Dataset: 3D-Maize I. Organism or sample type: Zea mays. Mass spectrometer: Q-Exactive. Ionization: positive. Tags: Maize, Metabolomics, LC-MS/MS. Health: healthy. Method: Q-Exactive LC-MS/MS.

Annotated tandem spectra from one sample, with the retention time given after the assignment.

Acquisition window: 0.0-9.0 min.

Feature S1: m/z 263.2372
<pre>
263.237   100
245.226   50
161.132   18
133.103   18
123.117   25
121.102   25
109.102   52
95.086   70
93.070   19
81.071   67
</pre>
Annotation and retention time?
Ion formula C18H31O+; adduct and structure open. Confidence 1.00. Eluted at 5.6 min.
Assigned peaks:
- 263.237 C18H31O+ precursor
- 245.226 C18H29+
- 161.132 C12H17+
- 123.117 C9H15+
- 121.102 C9H13+
- 109.102 C8H13+
- 95.086 C7H11+
- 93.070 C7H9+
- 81.071 C6H9+

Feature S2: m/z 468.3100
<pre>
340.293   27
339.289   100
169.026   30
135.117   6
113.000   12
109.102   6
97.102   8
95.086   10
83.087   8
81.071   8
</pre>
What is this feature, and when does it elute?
C22H47NO7P+; most likely C22H43O7P as [M+NH4]+. No structure assigned. Confidence 0.98. Eluted at 5.6 min.
Candidates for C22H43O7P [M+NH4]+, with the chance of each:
- CCCCCCCCC=CCCCCCCCC(=O)OCC(O)COP(=O)(O)OC, p=0.49
- CCCCCCCCC=CCCCCCCCC(=O)OC(CO)COP(=O)(O)OC, p=0.07
- other, p=0.44
Assigned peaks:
- 339.289 C21H39O3+
- 169.026 C4H10O5P+
- 135.117 C10H15+
- 113.000 CH6O4P+
- 109.102 C8H13+
- 97.102 C7H13+
- 95.086 C7H11+
- 81.071 C6H9+

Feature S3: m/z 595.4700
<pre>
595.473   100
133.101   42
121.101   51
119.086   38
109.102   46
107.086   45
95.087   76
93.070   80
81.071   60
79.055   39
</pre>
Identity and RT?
Ion formula C39H63O4+; adduct and structure open. Likely class: Glycerolipids. Confidence 1.00. Eluted at 6.3 min.
Assigned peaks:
- 595.473 C39H63O4+ precursor
- 133.101 C10H13+
- 121.101 C9H13+
- 119.086 C9H11+
- 109.102 C8H13+
- 107.086 C8H11+
- 93.070 C7H9+
- 81.071 C6H9+
- 79.055 C6H7+

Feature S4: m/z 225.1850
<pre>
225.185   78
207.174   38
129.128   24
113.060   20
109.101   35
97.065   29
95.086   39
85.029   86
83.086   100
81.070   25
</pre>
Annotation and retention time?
Ion formula C14H25O2+; adduct and structure open. Confidence 0.99. Eluted at 5.3 min.
Assigned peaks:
- 225.185 C14H25O2+ precursor
- 207.174 C14H23O+
- 129.128 C8H17O+
- 113.060 C6H9O2+
- 109.101 C8H13+
- 97.065 C6H9O+
- 95.086 C7H11+
- 85.029 C4H5O2+
- 83.086 C6H11+
- 81.070 C6H9+

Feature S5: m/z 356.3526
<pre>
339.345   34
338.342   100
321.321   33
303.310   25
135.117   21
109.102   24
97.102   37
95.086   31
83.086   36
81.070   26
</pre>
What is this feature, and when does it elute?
C22H46NO2+; most likely C22H45NO2 as [M+H]+. No structure assigned. Confidence 0.88. Eluted at 5.7 min.
Assigned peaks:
- 338.342 C22H44NO+
- 135.117 C10H15+
- 109.102 C8H13+
- 97.102 C7H13+
- 95.086 C7H11+
- 83.086 C6H11+
- 81.070 C6H9+

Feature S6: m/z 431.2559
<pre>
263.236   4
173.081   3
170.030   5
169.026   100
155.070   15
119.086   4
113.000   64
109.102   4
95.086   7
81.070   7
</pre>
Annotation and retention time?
Ion formula C22H40O6P+; adduct and structure open. This ion alone may not settle the call. Confidence 0.97. Eluted at 5.4 min.
Assigned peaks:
- 263.236 C18H31O+
- 169.026 C4H10O5P+
- 155.070 C8H11O3+
- 113.000 CH6O4P+
- 95.086 C7H11+
- 81.070 C6H9+

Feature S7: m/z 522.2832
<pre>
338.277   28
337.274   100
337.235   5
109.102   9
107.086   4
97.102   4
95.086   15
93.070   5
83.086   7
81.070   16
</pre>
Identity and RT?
Ion formula C24H45NO9P+; adduct and structure open. Likely class: Glycerophospholipids. Confidence 0.99. Eluted at 5.0 min.
Assigned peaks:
- 337.274 C21H37O3+
- 109.102 C8H13+
- 107.086 C8H11+
- 97.102 C7H13+
- 95.086 C7H11+
- 93.070 C7H9+
- 83.086 C6H11+
- 81.070 C6H9+

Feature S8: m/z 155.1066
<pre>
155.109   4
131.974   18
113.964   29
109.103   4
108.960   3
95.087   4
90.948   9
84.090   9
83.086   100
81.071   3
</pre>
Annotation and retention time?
Ion formula C9H15O2+; adduct and structure open. Confidence 0.97. Eluted at 4.9 min.
Candidates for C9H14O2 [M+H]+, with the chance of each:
- [(E)-hex-3-enyl] prop-2-enoate, C=CC(=O)OCCC=CCC, p=0.21
- other, p=0.79
Assigned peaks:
- 155.109 C9H15O2+ precursor
- 83.086 C6H11+

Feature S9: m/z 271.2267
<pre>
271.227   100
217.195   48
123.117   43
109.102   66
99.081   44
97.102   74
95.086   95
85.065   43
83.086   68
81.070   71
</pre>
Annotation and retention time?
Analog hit: 12-Hydroxy lauric acid | O=C(O)CCCCCCCCCCCO | [M+H]+ | delta +54.0470 | +C4H6. Likely C16H30O3, observed as [M+H]+. The formula is firmer than the structure. Eluted at 5.3 min.
Assigned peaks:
- 271.227 C16H31O3+ precursor
- 217.195 C16H25+
- 123.117 C9H15+
- 109.102 C8H13+
- 99.081 C6H11O+
- 97.102 C7H13+
- 95.086 C7H11+
- 85.065 C5H9O+
- 83.086 C6H11+
- 81.070 C6H9+

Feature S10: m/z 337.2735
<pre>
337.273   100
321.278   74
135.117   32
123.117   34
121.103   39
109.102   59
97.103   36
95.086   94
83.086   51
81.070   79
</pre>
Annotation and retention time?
Ion formula C21H37O3+; adduct and structure open. May be an in-source fragment. Confidence 1.00. Eluted at 5.6 min.
Assigned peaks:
- 337.273 C21H37O3+ precursor
- 135.117 C10H15+
- 123.117 C9H15+
- 109.102 C8H13+
- 95.086 C7H11+
- 83.086 C6H11+
- 81.070 C6H9+

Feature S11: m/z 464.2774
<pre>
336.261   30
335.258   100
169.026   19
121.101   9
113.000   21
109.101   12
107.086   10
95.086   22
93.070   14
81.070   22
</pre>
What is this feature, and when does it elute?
C22H43NO7P+; most likely C22H39O7P as [M+NH4]+. No structure assigned. Confidence 0.98. Eluted at 5.2 min.
Candidates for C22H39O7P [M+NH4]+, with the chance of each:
- CCC=CCC=CCC=CCCCCCCCC(=O)OCC(O)COP(=O)(O)OC (in silico), p=0.16
- CCC=CCC=CCC=CCCCCCCCC(=O)OC(CO)COP(=O)(O)OC (in silico), p=0.03
- other, p=0.81
Assigned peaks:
- 335.258 C21H35O3+
- 169.026 C4H10O5P+
- 121.101 C9H13+
- 113.000 CH6O4P+
- 109.101 C8H13+
- 107.086 C8H11+
- 95.086 C7H11+
- 93.070 C7H9+
- 81.070 C6H9+

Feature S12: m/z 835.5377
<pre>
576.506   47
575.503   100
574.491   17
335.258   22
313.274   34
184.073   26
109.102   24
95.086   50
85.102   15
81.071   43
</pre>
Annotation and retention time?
C43H80O13P+; most likely C43H79O13P as [M+H]+. No structure assigned. Likely class: Glycerophospholipids. Confidence 0.95. Eluted at 5.4 min.
Assigned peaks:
- 575.503 C37H67O4+
- 335.258 C21H35O3+
- 313.274 C19H37O3+
- 184.073 C9H12O4+•
- 109.102 C8H13+
- 95.086 C7H11+
- 85.102 C6H13+
- 81.071 C6H9+

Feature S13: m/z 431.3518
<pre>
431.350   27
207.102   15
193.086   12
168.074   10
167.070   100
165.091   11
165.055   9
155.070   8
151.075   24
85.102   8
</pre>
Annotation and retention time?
Tentative composition C28H47O3+. Confidence 0.72. Eluted at 6.7 min.
Assigned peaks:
- 431.350 C28H47O3+ precursor
- 207.102 C12H15O3+
- 193.086 C11H13O3+
- 167.070 C9H11O3+
- 165.091 C10H13O2+
- 165.055 C9H9O3+
- 155.070 C8H11O3+
- 151.075 C9H11O2+
- 85.102 C6H13+

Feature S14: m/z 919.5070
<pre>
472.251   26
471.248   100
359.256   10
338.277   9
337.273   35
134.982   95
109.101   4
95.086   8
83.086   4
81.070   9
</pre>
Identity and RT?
Ion formula C44H82NaO14P2+; adduct and structure open. Confidence 0.91. Eluted at 5.3 min.
Assigned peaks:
- 359.256 C21H36NaO3+
- 134.982 CH5NaO4P+
- 109.101 C8H13+
- 95.086 C7H11+
- 81.070 C6H9+

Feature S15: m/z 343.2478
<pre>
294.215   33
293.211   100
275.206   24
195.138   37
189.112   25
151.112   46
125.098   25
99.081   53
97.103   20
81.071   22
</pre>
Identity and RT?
Ion formula C19H35O5+; adduct and structure open. This ion alone may not settle the call. Confidence 0.98. Eluted at 4.8 min.
Assigned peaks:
- 293.211 C18H29O3+
- 195.138 C12H19O2+
- 151.112 C10H15O+
- 99.081 C6H11O+
- 81.071 C6H9+

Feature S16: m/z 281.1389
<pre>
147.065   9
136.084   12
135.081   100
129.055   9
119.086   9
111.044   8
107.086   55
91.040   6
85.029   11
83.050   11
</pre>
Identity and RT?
Ion formula C15H21O5+; adduct and structure open. Confidence 0.99. Eluted at 4.9 min.
Candidates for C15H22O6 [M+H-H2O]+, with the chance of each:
- Cc1ccc(C2OC(CO)C(O)C(C(O)CO)O2)cc1C, p=0.09
- Cc1ccc(C2OCC(O)C(C(O)C(O)CO)O2)c(C)c1, p=0.05
- other, p=0.86
Assigned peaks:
- 147.065 C6H11O4+
- 135.081 C9H11O+
- 129.055 C6H9O3+
- 119.086 C9H11+
- 111.044 C6H7O2+
- 107.086 C8H11+
- 91.040 C3H7O3+
- 85.029 C4H5O2+
- 83.050 C5H7O+

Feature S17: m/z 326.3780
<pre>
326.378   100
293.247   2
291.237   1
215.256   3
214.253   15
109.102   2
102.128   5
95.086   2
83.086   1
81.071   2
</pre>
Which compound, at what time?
Ion formula C22H48N+; adduct and structure open. Likely class: Organonitrogen compounds. Confidence 0.95. Eluted at 5.4 min.
Assigned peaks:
- 326.378 C22H48N+ precursor
- 214.253 C14H32N+
- 102.128 C6H16N+
- 83.086 C6H11+

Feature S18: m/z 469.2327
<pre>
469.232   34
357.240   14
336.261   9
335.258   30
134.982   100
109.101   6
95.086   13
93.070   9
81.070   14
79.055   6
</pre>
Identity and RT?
C22H39NaO7P+; most likely C22H39O7P as [M+Na]+. No structure assigned. Confidence 0.98. Eluted at 5.1 min.
Assigned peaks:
- 469.232 C22H39NaO7P+ precursor
- 134.982 CH5NaO4P+
- 109.101 C8H13+
- 95.086 C7H11+
- 93.070 C7H9+
- 81.070 C6H9+
- 79.055 C6H7+

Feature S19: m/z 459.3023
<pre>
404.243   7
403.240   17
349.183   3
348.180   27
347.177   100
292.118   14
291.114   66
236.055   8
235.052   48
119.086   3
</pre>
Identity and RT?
C28H44O3P+; most likely C28H43O3P as [M+H]+. No structure assigned. Confidence 0.91. Eluted at 6.1 min.
Candidates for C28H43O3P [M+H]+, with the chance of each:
- bis(2,4-ditert-butylphenyl) hydrogen phosphite, CC(C)(C)c1ccc(OP(O)Oc2ccc(C(C)(C)C)cc2C(C)(C)C)c(C(C)(C)C)c1, p=0.49
- bis(3,5-ditert-butylphenyl) hydrogen phosphite, CC(C)(C)c1cc(OP(O)Oc2cc(C(C)(C)C)cc(C(C)(C)C)c2)cc(C(C)(C)C)c1, p=0.03
- bis(3,4-ditert-butylphenyl) hydrogen phosphite, CC(C)(C)c1ccc(OP(O)Oc2ccc(C(C)(C)C)c(C(C)(C)C)c2)cc1C(C)(C)C, p=0.03
- other, p=0.45
Assigned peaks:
- 403.240 C24H36O3P+
- 347.177 C20H28O3P+
- 291.114 C16H20O3P+
- 235.052 C12H12O3P+

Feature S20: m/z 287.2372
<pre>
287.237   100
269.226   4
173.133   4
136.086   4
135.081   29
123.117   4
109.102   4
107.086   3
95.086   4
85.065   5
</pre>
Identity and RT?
Ion formula C20H31O+; adduct and structure open. Confidence 1.00. Eluted at 5.8 min.
Assigned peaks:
- 287.237 C20H31O+ precursor
- 269.226 C20H29+
- 173.133 C13H17+
- 135.081 C9H11O+
- 123.117 C9H15+
- 109.102 C8H13+
- 107.086 C8H11+
- 95.086 C7H11+
- 85.065 C5H9O+

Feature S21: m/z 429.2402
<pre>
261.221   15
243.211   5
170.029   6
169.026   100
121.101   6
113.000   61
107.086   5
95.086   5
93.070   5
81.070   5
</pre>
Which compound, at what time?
Ion formula C22H38O6P+; adduct and structure open. This ion alone may not settle the call. Confidence 0.97. Eluted at 5.2 min.
Assigned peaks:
- 261.221 C18H29O+
- 243.211 C18H27+
- 169.026 C4H10O5P+
- 121.101 C9H13+
- 113.000 CH6O4P+
- 107.086 C8H11+
- 95.086 C7H11+
- 93.070 C7H9+
- 81.070 C6H9+

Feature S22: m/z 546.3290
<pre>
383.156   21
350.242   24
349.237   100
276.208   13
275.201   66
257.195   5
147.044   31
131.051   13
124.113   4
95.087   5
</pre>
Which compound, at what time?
C27H48NO10+; most likely C27H44O10 as [M+NH4]+. No structure assigned. Confidence 0.96. Eluted at 4.1 min.
Assigned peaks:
- 349.237 C21H33O4+
- 275.201 C18H27O2+
- 147.044 C9H7O2+
- 95.087 C7H11+

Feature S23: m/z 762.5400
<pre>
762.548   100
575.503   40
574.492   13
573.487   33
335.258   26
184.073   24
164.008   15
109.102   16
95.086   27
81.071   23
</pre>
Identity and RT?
Lipid: PC O-36:7 (C44H76NO7P, [M+H]+). Eluted at 6.4 min.
Assigned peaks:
- 762.548 C44H77NO7P+ precursor
- 575.503 C37H67O4+
- 573.487 C37H65O4+
- 335.258 C21H35O3+
- 184.073 C5H15NO4P+
- 109.102 C8H13+
- 95.086 C7H11+
- 81.071 C6H9+

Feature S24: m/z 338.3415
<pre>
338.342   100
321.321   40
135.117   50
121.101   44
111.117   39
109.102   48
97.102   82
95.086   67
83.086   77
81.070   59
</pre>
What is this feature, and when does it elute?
Ion formula C22H44NO+; adduct and structure open. Likely class: Fatty Acyls. Confidence 1.00. Eluted at 5.7 min.
Assigned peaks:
- 338.342 C22H44NO+ precursor
- 135.117 C10H15+
- 121.101 C9H13+
- 111.117 C8H15+
- 109.102 C8H13+
- 97.102 C7H13+
- 95.086 C7H11+
- 83.086 C6H11+
- 81.070 C6H9+

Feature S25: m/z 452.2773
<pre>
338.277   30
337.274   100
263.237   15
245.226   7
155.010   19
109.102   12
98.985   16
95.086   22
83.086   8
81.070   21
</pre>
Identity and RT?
Ion formula C21H43NO7P+; adduct and structure open. Confidence 0.99. Eluted at 5.2 min.
Assigned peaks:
- 263.237 C18H31O+
- 245.226 C18H29+
- 155.010 C3H8O5P+
- 109.102 C8H13+
- 98.985 H4O4P+
- 95.086 C7H11+
- 83.086 C6H11+
- 81.070 C6H9+

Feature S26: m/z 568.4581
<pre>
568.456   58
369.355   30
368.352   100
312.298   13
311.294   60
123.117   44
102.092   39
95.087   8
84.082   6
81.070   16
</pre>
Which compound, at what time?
C33H62NO6+; most likely C33H61NO6 as [M+H]+. No structure assigned. Likely class: Fatty Acyls. Confidence 0.96. Eluted at 6.5 min.
Candidates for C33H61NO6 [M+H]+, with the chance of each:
- CCCCCCCCCCCCCCCCCC(=O)OCCN1C(C)(C)CC(OC(=O)CCC(=O)O)CC1(C)C (in silico), p=0.22
- other, p=0.78
Assigned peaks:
- 568.456 C33H62NO6+ precursor
- 368.352 C23H46NO2+
- 311.294 C20H39O2+
- 123.117 C9H15+
- 102.092 C5H12NO+
- 81.070 C6H9+

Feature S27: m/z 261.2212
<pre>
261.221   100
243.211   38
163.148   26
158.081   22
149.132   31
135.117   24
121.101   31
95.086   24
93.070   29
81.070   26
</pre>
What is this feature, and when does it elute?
Ion formula C18H29O+; adduct and structure open. Confidence 1.00. Eluted at 5.1 min.
Assigned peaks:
- 261.221 C18H29O+ precursor
- 243.211 C18H27+
- 163.148 C12H19+
- 149.132 C11H17+
- 135.117 C10H15+
- 121.101 C9H13+
- 95.086 C7H11+
- 93.070 C7H9+
- 81.070 C6H9+

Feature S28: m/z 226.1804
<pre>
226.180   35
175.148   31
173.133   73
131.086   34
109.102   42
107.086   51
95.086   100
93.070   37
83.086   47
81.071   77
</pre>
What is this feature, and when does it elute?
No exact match. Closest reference: Brassylic acid, O=C(O)CCCCCCCCCCCC(=O)O ([M+H-H2O]+ 227.1642), shifted by -0.9840 (+HN -O). Ion formula C13H24NO2+. Likely change: O replaced by NH (such as acid to amide). Treat the relationship as a lead only. Eluted at 5.8 min.
Assigned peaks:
- 226.180 C13H24NO2+ precursor
- 173.133 C13H17+
- 131.086 C10H11+
- 109.102 C8H13+
- 107.086 C8H11+
- 95.086 C7H11+
- 93.070 C7H9+
- 83.086 C6H11+
- 81.071 C6H9+

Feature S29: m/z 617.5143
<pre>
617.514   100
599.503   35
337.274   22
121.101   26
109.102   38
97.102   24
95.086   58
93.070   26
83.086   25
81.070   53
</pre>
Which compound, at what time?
Tentative composition C39H69O5+. Confidence 0.70. Eluted at 6.5 min.
Assigned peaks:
- 617.514 C39H69O5+ precursor
- 599.503 C39H67O4+
- 337.274 C21H37O3+
- 121.101 C9H13+
- 109.102 C8H13+
- 97.102 C7H13+
- 95.086 C7H11+
- 93.070 C7H9+
- 83.086 C6H11+
- 81.070 C6H9+

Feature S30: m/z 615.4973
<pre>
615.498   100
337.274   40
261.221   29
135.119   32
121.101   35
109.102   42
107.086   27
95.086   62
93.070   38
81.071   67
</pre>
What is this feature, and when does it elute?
Ion formula C39H67O5+; adduct and structure open. Confidence 0.99. Eluted at 6.5 min.
Assigned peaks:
- 615.498 C39H67O5+ precursor
- 337.274 C21H37O3+
- 261.221 C18H29O+
- 121.101 C9H13+
- 109.102 C8H13+
- 107.086 C8H11+
- 95.086 C7H11+
- 93.070 C7H9+
- 81.071 C6H9+

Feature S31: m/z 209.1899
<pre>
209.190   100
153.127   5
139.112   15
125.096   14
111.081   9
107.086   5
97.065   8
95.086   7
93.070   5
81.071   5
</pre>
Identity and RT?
Ion formula C14H25O+; adduct and structure open. Confidence 1.00. Eluted at 5.5 min.
Assigned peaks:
- 209.190 C14H25O+ precursor
- 153.127 C10H17O+
- 139.112 C9H15O+
- 125.096 C8H13O+
- 111.081 C7H11O+
- 107.086 C8H11+
- 97.065 C6H9O+
- 95.086 C7H11+
- 93.070 C7H9+
- 81.071 C6H9+

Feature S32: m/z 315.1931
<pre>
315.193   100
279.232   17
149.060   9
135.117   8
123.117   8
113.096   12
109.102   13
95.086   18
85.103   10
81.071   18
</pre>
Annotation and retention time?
Ion formula C18H28NaO3+; adduct and structure open. This ion alone may not settle the call. Confidence 0.98. Eluted at 5.0 min.
Assigned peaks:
- 315.193 C18H28NaO3+ precursor
- 149.060 C9H9O2+
- 135.117 C10H15+
- 123.117 C9H15+
- 113.096 C7H13O+
- 109.102 C8H13+
- 95.086 C7H11+
- 81.071 C6H9+

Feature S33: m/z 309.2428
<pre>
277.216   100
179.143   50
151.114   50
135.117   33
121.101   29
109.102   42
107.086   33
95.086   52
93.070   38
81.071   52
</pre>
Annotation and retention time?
Ion formula C19H33O3+; adduct and structure open. Confidence 1.00. Eluted at 5.6 min.
Assigned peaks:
- 277.216 C18H29O2+
- 179.143 C12H19O+
- 135.117 C10H15+
- 121.101 C9H13+
- 109.102 C8H13+
- 107.086 C8H11+
- 95.086 C7H11+
- 93.070 C7H9+
- 81.071 C6H9+
